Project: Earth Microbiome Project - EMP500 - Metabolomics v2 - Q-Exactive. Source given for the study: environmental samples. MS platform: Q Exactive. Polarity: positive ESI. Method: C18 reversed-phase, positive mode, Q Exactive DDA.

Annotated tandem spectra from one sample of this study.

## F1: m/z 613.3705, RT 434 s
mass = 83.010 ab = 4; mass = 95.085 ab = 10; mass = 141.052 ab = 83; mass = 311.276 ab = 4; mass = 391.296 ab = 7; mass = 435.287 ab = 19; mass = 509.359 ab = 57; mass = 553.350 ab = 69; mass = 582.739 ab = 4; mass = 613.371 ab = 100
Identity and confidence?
Ion C34H54NaO8+, likely [M+Na]+ of C34H54O8; structure open.
Fragment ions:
- m/z 613.371 precursor
- m/z 553.350 C32H50NaO6+ (C2H4O2 lost)
- m/z 509.359 C31H50NaO4+
- m/z 435.287 C27H40NaO3+
- m/z 391.296 C26H40NaO+
- m/z 141.052 C5H10NaO3+
- m/z 95.085 C7H11+
- m/z 83.010 C2H4NaO2+

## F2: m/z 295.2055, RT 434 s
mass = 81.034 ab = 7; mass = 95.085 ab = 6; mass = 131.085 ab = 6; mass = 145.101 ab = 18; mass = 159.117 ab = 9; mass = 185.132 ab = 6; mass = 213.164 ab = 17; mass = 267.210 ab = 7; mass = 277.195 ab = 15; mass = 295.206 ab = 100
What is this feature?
Composition C21H27O+; not identified further.
Fragment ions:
- m/z 295.206 precursor
- m/z 277.195 C21H25+ (H2O lost)
- m/z 267.210 C20H27+ (CO lost)
- m/z 213.164 C16H21+ (C5H6O lost)
- m/z 185.132 C14H17+
- m/z 159.117 C12H15+
- m/z 145.101 C11H13+
- m/z 131.085 C10H11+
- m/z 95.085 C7H11+
- m/z 81.034 C5H5O+

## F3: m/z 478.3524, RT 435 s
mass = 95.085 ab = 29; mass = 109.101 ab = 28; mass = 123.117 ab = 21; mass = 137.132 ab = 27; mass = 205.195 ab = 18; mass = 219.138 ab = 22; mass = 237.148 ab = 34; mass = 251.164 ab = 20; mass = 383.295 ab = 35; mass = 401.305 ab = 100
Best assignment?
Composition C28H48NO5+; not identified further.
Fragment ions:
- m/z 401.305 C26H41O3+ (C2H7NO2 lost)
- m/z 383.295 C26H39O2+ (C2H9NO3 lost)
- m/z 251.164 C15H23O3+
- m/z 237.148 C14H21O3+
- m/z 219.138 C14H19O2+
- m/z 205.195 C15H25+
- m/z 137.132 C10H17+
- m/z 109.101 C8H13+
- m/z 95.085 C7H11+

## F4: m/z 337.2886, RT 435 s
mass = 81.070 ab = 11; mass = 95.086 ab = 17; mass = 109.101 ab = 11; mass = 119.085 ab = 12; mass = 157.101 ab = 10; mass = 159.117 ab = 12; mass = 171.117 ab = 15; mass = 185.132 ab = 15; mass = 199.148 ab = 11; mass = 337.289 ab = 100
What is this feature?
Composition C25H37+; not identified further. Another ion of the same compound would help confirm this.
Fragment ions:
- m/z 337.289 precursor
- m/z 199.148 C15H19+
- m/z 185.132 C14H17+
- m/z 171.117 C13H15+
- m/z 159.117 C12H15+
- m/z 157.101 C12H13+
- m/z 119.085 C9H11+
- m/z 109.101 C8H13+
- m/z 95.086 C7H11+
- m/z 81.070 C6H9+

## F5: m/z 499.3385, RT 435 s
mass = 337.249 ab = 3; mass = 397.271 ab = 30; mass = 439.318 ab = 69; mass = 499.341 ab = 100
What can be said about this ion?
Ion C29H48NaO5+, likely [M+Na]+ of C29H48O5; structure open.
Fragment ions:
- m/z 499.341 precursor
- m/z 439.318 C27H44NaO3+ (C2H4O2 lost)
- m/z 397.271 C24H38NaO3+
- m/z 337.249 C22H34NaO+

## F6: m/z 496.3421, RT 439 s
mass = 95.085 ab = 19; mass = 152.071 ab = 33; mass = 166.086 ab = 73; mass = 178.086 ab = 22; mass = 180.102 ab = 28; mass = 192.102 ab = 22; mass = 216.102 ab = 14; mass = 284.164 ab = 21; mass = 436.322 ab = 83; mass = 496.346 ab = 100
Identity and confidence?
No annotation.

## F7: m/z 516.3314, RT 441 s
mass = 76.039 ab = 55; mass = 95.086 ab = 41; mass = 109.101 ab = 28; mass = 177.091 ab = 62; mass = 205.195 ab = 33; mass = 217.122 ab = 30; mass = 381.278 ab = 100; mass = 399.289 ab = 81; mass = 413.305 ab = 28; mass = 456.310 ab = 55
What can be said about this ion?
Composition C30H46NO6+; not identified further.
Fragment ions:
- m/z 456.310 C28H42NO4+ (C2H4O2 lost)
- m/z 413.305 C27H41O3+
- m/z 399.289 C26H39O3+
- m/z 381.278 C26H37O2+
- m/z 217.122 C14H17O2+
- m/z 205.195 C15H25+
- m/z 177.091 C11H13O2+
- m/z 109.101 C8H13+
- m/z 95.086 C7H11+
- m/z 76.039 C2H6NO2+

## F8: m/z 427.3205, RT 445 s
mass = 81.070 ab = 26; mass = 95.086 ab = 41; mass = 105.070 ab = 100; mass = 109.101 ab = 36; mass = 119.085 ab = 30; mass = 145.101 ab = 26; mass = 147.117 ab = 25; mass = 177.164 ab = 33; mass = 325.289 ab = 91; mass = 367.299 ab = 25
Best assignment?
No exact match. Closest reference: a known compound, C=C(C)C1CCC2(COC(C)=O)CCC3(C)C(CCC4C5(C)CCC(=O)C(C)(C)C5CCC43C)C12 ([M+H]+ 483.3833), shifted by -56.0626 (-C4H8). 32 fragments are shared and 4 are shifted. So [M+H]+ of C28H42O3. The link is tentative.
Fragment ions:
- m/z 367.299 C26H39O+ (C2H4O2 lost)
- m/z 177.164 C13H21+
- m/z 147.117 C11H15+
- m/z 145.101 C11H13+
- m/z 119.085 C9H11+
- m/z 109.101 C8H13+
- m/z 105.070 C8H9+
- m/z 95.086 C7H11+
- m/z 81.070 C6H9+

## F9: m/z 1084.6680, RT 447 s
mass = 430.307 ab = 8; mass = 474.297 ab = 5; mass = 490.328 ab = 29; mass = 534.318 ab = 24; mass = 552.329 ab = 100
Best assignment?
Not annotated.

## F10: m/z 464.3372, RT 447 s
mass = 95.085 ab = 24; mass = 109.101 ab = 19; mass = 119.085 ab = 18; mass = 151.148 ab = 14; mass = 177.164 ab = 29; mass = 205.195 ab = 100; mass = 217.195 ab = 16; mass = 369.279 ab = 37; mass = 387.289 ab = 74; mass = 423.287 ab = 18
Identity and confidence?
Composition C27H46NO5+; not identified further. Class: Prenol lipids.
Fragment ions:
- m/z 387.289 C25H39O3+ (C2H7NO2 lost)
- m/z 369.279 C25H37O2+ (C2H9NO3 lost)
- m/z 217.195 C16H25+
- m/z 205.195 C15H25+
- m/z 177.164 C13H21+
- m/z 151.148 C11H19+
- m/z 119.085 C9H11+
- m/z 109.101 C8H13+
- m/z 95.085 C7H11+

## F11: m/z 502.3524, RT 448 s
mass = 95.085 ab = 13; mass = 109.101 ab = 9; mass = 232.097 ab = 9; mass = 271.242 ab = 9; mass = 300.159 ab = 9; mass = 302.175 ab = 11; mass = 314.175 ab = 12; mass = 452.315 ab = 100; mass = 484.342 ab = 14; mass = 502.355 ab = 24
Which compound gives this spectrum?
Composition C30H48NO5+; not identified further.
Fragment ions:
- m/z 502.355 precursor
- m/z 484.342 C30H46NO4+ (H2O lost)
- m/z 452.315 C29H42NO3+ (CH6O2 lost)
- m/z 314.175 C19H24NO3+
- m/z 302.175 C18H24NO3+
- m/z 300.159 C18H22NO3+
- m/z 271.242 C20H31+
- m/z 232.097 C13H14NO3+
- m/z 109.101 C8H13+
- m/z 95.085 C7H11+

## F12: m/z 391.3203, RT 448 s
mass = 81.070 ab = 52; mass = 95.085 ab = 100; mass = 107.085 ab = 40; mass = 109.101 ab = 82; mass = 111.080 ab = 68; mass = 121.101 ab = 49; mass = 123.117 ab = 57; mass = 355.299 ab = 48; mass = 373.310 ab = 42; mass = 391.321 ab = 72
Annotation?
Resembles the [M+H-H2O]+ spectrum of Deoxycholic acid (CC(CCC(=O)O)C1CCC2C3CCC4CC(O)CCC4(C)C3CC(O)C12C, m/z 375.2894); the precursor differs by +CH4. (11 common, 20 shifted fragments) That gives C25H43O3+. Treat the relationship as a lead only.
Fragment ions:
- m/z 391.321 precursor
- m/z 373.310 C25H41O2+ (H2O lost)
- m/z 355.299 C25H39O+ (2 H2O lost)
- m/z 109.101 C8H13+
- m/z 107.085 C8H11+
- m/z 95.085 C7H11+
- m/z 81.070 C6H9+

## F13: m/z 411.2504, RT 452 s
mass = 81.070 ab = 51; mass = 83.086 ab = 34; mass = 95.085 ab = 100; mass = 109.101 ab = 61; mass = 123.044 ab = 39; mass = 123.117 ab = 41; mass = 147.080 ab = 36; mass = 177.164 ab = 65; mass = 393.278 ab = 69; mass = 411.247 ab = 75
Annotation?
Composition C24H36NaO4+; not identified further. Another ion of the same compound would help confirm this.
Fragment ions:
- m/z 411.247 precursor
- m/z 177.164 C13H21+
- m/z 147.080 C10H11O+
- m/z 123.044 C7H7O2+
- m/z 109.101 C8H13+
- m/z 95.085 C7H11+
- m/z 83.086 C6H11+
- m/z 81.070 C6H9+

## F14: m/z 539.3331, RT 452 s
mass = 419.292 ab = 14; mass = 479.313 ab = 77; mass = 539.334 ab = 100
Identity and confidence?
Ion C31H48NaO6+, likely [M+Na]+ of C31H48O6; structure open.
Candidates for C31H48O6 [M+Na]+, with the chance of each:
- CC(=O)OC1CC2C3CCC4=CC(=O)CCC4(C)C3CC(OC(C)=O)C2(C)C1C(C)(O)CCCC(C)C, p=0.13
- CC(=O)OC1C=C2C(=O)CC3C(C(OC(C)=O)CC4(C)C(C(C)CCCC(C)(C)O)CCC34)C2(C)CC1, p=0.04
- not listed, p=0.83
Fragment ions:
- m/z 539.334 precursor
- m/z 479.313 C29H44NaO4+ (C2H4O2 lost)
- m/z 419.292 C27H40NaO2+

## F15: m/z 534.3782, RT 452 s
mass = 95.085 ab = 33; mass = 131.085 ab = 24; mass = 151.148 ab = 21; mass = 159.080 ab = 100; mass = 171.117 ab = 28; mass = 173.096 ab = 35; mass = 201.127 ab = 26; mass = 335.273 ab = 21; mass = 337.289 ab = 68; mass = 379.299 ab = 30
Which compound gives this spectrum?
Ion C31H52NO6+, likely [M+NH4]+ of C31H48O6; structure open.
Fragment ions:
- m/z 337.289 C25H37+
- m/z 201.127 C14H17O+
- m/z 173.096 C12H13O+
- m/z 171.117 C13H15+
- m/z 159.080 C11H11O+
- m/z 151.148 C11H19+
- m/z 131.085 C10H11+
- m/z 95.085 C7H11+

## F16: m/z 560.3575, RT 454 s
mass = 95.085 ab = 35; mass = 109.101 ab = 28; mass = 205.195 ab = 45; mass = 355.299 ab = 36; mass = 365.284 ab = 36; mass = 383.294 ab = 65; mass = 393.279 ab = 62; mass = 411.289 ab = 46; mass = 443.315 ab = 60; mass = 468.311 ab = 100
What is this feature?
Ion C32H50NO7+, likely [M+H]+ of C32H49NO7; structure open.
Fragment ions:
- m/z 468.311 C29H42NO4+ (C3H8O3 lost)
- m/z 443.315 C28H43O4+
- m/z 411.289 C27H39O3+
- m/z 393.279 C27H37O2+
- m/z 383.294 C26H39O2+
- m/z 365.284 C26H37O+
- m/z 355.299 C25H39O+
- m/z 205.195 C15H25+
- m/z 109.101 C8H13+
- m/z 95.085 C7H11+

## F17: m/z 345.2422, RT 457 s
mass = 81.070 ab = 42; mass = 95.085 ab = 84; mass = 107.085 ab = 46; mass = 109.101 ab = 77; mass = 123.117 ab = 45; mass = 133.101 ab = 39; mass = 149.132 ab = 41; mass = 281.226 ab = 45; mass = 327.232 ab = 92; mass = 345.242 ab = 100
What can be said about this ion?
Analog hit: Deoxycholic acid | CC(CCC(=O)O)C1CCC2C3CCC4CC(O)CCC4(C)C3CC(O)C12C | [M+H-H2O]+ | delta -30.0470 | -C2H6. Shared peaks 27, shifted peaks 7. That gives C22H33O3+. The formula is firmer than the structure.
Fragment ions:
- m/z 345.242 precursor
- m/z 327.232 C22H31O2+ (H2O lost)
- m/z 281.226 C21H29+ (CH2O2 + H2O lost)
- m/z 149.132 C11H17+
- m/z 109.101 C8H13+
- m/z 107.085 C8H11+
- m/z 95.085 C7H11+
- m/z 81.070 C6H9+

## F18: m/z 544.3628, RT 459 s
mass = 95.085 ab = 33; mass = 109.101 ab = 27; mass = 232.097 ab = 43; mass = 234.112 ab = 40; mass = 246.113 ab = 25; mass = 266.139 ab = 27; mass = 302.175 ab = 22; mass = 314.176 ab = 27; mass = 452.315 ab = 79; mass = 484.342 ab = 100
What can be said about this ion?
Composition C32H50NO6+; not identified further.
Fragment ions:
- m/z 484.342 C30H46NO4+ (C2H4O2 lost)
- m/z 452.315 C29H42NO3+ (C3H8O3 lost)
- m/z 314.176 C19H24NO3+
- m/z 302.175 C18H24NO3+
- m/z 266.139 C14H20NO4+
- m/z 246.113 C14H16NO3+
- m/z 234.112 C13H16NO3+
- m/z 232.097 C13H14NO3+
- m/z 109.101 C8H13+
- m/z 95.085 C7H11+

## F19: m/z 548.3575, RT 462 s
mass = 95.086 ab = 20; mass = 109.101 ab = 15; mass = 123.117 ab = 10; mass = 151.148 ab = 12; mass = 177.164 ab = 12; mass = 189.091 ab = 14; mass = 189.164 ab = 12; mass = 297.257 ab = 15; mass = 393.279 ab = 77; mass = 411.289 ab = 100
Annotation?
Ion C31H50NO7+, likely [M+NH4]+ of C31H46O7; structure open.
Fragment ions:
- m/z 411.289 C27H39O3+
- m/z 297.257 C22H33+
- m/z 189.164 C14H21+
- m/z 189.091 C12H13O2+
- m/z 177.164 C13H21+
- m/z 151.148 C11H19+
- m/z 109.101 C8H13+
- m/z 95.086 C7H11+

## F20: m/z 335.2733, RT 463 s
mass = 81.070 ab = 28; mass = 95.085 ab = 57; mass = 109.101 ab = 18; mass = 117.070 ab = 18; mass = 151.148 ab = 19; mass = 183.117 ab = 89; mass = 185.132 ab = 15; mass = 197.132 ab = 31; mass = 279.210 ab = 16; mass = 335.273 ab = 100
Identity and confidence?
Tentative composition C25H35+.
Fragment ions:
- m/z 335.273 precursor
- m/z 279.210 C21H27+ (C4H8 lost)
- m/z 197.132 C15H17+
- m/z 185.132 C14H17+
- m/z 183.117 C14H15+
- m/z 151.148 C11H19+
- m/z 117.070 C9H9+
- m/z 109.101 C8H13+
- m/z 95.085 C7H11+
- m/z 81.070 C6H9+
